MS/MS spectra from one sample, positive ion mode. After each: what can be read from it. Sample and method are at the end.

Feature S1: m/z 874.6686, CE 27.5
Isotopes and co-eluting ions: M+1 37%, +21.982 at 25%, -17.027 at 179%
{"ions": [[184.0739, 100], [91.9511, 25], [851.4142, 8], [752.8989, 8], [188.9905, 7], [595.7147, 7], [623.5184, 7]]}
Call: Level 3: PC O-44:7 | C52H92NO7P | [M+H]+. Eluted at 768 s.
Peak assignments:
  623.5184 C38H72O4P+
  184.0739 C5H15NO4P+

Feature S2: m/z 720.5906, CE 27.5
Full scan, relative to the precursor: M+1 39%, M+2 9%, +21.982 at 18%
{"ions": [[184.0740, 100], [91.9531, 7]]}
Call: [M+H]+ of PC O-32:0, C40H82NO7P (rule-based lipid annotation). Sum composition; the individual chains are not resolved. Eluted at 767 s.
Peak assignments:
  184.0740 C5H15NO4P+

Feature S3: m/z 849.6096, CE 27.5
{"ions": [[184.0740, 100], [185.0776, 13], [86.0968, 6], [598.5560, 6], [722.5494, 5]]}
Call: Composition C46H87N2NaO8P+; not identified further. Another ion of the same compound would help confirm this. Estimated probability 0.95. Eluted at 765 s.
Peak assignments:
  86.0968 C5H12N+

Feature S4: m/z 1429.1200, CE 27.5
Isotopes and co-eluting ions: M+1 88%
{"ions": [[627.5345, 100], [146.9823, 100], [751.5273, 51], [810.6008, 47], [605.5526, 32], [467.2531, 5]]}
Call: Unknown. Eluted at 777 s.

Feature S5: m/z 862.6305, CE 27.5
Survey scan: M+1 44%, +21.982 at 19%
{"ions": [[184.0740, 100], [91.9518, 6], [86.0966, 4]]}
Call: Likely formula C50H88NO8P ([M+H]+, ion C50H89NO8P+). Estimated probability 0.90. Eluted at 774 s.
Peak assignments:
  184.0740 C5H15NO4P+
  86.0966 C5H12N+

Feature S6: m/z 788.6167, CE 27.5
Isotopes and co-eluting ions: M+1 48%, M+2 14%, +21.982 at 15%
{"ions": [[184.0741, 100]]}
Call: Likely formula C44H86NO8P ([M+H]+, ion C44H87NO8P+). Likely class: Glycerophospholipids. Estimated probability 0.99. Eluted at 777 s.
Peak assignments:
  184.0741 C5H15NO4P+

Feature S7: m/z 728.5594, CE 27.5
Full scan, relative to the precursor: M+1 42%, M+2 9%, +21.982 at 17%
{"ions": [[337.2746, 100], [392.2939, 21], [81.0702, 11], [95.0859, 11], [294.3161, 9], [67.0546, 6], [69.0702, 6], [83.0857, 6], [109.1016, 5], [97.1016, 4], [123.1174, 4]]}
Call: Composition C41H79NO7P+; not identified further. Likely class: Glycerophospholipids. Estimated probability 1.00. Eluted at 771 s.
Peak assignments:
  337.2746 C21H37O3+
  294.3161 C20H40N+
  123.1174 C9H15+
  109.1016 C8H13+
  97.1016 C7H13+
  95.0859 C7H11+
  83.0857 C6H11+
  81.0702 C6H9+
  69.0702 C5H9+
  67.0546 C5H7+

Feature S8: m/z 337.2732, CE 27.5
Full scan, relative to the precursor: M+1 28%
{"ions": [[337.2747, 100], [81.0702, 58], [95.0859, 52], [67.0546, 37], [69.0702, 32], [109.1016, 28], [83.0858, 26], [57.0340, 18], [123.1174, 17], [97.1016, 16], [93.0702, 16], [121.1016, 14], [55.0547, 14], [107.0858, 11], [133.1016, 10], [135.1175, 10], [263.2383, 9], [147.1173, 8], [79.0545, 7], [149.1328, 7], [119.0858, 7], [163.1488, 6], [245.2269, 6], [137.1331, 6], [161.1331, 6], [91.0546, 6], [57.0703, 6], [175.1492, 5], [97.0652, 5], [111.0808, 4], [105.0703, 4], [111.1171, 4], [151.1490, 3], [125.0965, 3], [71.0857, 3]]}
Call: Lipid MG 18:2 (C21H38O4, [M+H-H2O]+); chains and positions are not fixed. Estimated probability 0.91. Eluted at 771 s.
Peak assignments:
  337.2747 C21H37O3+ (precursor)
  263.2383 C18H31O+ (loss of C3H6O2)
  245.2269 C18H29+ (loss of C3H8O3)
  175.1492 C13H19+ (loss of C8H18O3)
  163.1488 C12H19+ (loss of C9H18O3)
  161.1331 C12H17+ (loss of C9H20O3)
  151.1490 C11H19+ (loss of C10H18O3)
  149.1328 C11H17+ (loss of C10H20O3)
  147.1173 C11H15+ (loss of C10H22O3)
  137.1331 C10H17+
  135.1175 C10H15+
  133.1016 C10H13+
  125.0965 C8H13O+
  123.1174 C9H15+
  121.1016 C9H13+
  119.0858 C9H11+
  111.1171 C8H15+
  111.0808 C7H11O+
  109.1016 C8H13+
  107.0858 C8H11+
  105.0703 C8H9+
  97.1016 C7H13+
  97.0652 C6H9O+
  95.0859 C7H11+
  93.0702 C7H9+
  91.0546 C7H7+
  83.0858 C6H11+
  81.0702 C6H9+
  79.0545 C6H7+
  71.0857 C5H11+
  69.0702 C5H9+
  67.0546 C5H7+
  57.0703 C4H9+
  57.0340 C3H5O+
  55.0547 C4H7+

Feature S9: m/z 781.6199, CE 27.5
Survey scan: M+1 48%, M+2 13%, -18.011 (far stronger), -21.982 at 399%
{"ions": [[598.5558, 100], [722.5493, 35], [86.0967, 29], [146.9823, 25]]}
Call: Likely formula C43H87N2O6P ([M+Na]+, ion C43H87N2NaO6P+). Likely class: Sphingolipids. Estimated probability 0.97. Eluted at 767 s.
Peak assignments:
  722.5493 C40H78NNaO6P+ (loss of C3H9N)
  146.9823 C2H5NaO4P+
  86.0967 C5H12N+

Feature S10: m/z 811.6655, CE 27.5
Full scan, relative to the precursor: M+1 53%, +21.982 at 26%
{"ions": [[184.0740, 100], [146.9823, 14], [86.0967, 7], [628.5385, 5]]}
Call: Lipid SM 42:3;O2 (C47H91N2O6P, [M+H]+); chains and positions are not fixed. Estimated probability 0.99. Eluted at 774 s.
Peak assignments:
  184.0740 C5H15NO4P+
  86.0967 C5H12N+

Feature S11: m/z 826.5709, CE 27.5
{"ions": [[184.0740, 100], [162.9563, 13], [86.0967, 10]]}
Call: Lipid PC 36:1 (C44H86NO8P, [M+K]+); chains and positions are not fixed. Another ion of the same compound would help confirm this. Estimated probability 0.90. Eluted at 777 s.
Peak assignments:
  162.9563 C2H5KO4P+
  86.0967 C5H12N+

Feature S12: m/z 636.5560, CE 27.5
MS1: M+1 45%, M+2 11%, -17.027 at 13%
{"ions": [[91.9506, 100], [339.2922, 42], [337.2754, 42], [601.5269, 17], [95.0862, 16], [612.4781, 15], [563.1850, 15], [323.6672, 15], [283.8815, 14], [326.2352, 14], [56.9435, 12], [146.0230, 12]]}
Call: Lipid: DG 18:1_18:2 (C39H70O5, [M+NH4]+). Chain lengths come from the fragments; sn-positions and double-bond positions are open. Eluted at 777 s.
Peak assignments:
  339.2922 C21H39O3+
  337.2754 C21H37O3+
  326.2352 C18H32NO4+
  95.0862 C7H11+

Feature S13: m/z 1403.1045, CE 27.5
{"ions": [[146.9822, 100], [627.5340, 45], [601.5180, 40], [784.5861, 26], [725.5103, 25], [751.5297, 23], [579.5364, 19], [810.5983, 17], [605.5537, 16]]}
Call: Not annotated. Eluted at 774 s.

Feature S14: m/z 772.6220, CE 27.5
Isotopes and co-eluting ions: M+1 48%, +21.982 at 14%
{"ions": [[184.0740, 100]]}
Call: Lipid PC O-36:2 (C44H86NO7P, [M+H]+); chains and positions are not fixed. Estimated probability 0.97. Eluted at 777 s.
Peak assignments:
  184.0740 C5H15NO4P+

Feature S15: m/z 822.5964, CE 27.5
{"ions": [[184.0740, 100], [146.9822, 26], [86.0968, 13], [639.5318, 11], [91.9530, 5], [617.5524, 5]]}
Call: Composition C45H86NNaO8P+; not identified further. Likely class: Glycerophospholipids. Another ion of the same compound would help confirm this. Estimated probability 0.96. Eluted at 774 s.
Peak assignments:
  146.9822 C2H5NaO4P+
  86.0968 C5H12N+

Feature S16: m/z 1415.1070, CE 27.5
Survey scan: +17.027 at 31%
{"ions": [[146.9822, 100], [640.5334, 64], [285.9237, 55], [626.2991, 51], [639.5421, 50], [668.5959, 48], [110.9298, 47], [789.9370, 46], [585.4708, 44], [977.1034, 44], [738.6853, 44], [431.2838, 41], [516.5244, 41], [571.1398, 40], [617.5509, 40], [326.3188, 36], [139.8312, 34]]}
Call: Unassigned. Eluted at 768 s.

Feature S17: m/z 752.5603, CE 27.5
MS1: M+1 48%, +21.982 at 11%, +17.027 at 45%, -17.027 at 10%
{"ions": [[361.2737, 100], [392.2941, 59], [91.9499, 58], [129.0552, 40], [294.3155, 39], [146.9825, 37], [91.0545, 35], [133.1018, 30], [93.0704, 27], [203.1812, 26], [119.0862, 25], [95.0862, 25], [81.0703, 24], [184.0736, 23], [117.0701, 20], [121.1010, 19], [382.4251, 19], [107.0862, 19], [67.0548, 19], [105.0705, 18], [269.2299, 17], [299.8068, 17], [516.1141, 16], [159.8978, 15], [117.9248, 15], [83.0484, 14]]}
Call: Composition C43H79NO7P+; not identified further. Likely class: Glycerophospholipids. Estimated probability 0.98. Eluted at 767 s.
Peak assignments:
  361.2737 C23H37O3+
  294.3155 C20H40N+
  203.1812 C15H23+
  184.0736 C5H15NO4P+
  133.1018 C10H13+
  129.0552 C6H9O3+
  121.1010 C9H13+
  119.0862 C9H11+
  117.0701 C9H9+
  107.0862 C8H11+
  105.0705 C8H9+
  95.0862 C7H11+
  93.0704 C7H9+
  91.0545 C7H7+
  83.0484 C5H7O+
  81.0703 C6H9+
  67.0548 C5H7+

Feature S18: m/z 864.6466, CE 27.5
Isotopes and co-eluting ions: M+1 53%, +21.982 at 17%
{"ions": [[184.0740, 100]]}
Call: Lipid: PC 42:5 (C50H90NO8P, [M+H]+). Only the total of carbons and double bonds is known. Eluted at 771 s.
Peak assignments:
  184.0740 C5H15NO4P+

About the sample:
Sample origin: Mus musculus
Instrument: Thermo Q Exactive Orbitrap
Medium: control diet
Treatment: dimethyl fumarate
Material: blood plasma
Sample metadata: chromatography: Reversed phase; Thermo Acclaim C30 (150 x 2.1mm,3um); sample source: Plasma; diet: ctrl
Title: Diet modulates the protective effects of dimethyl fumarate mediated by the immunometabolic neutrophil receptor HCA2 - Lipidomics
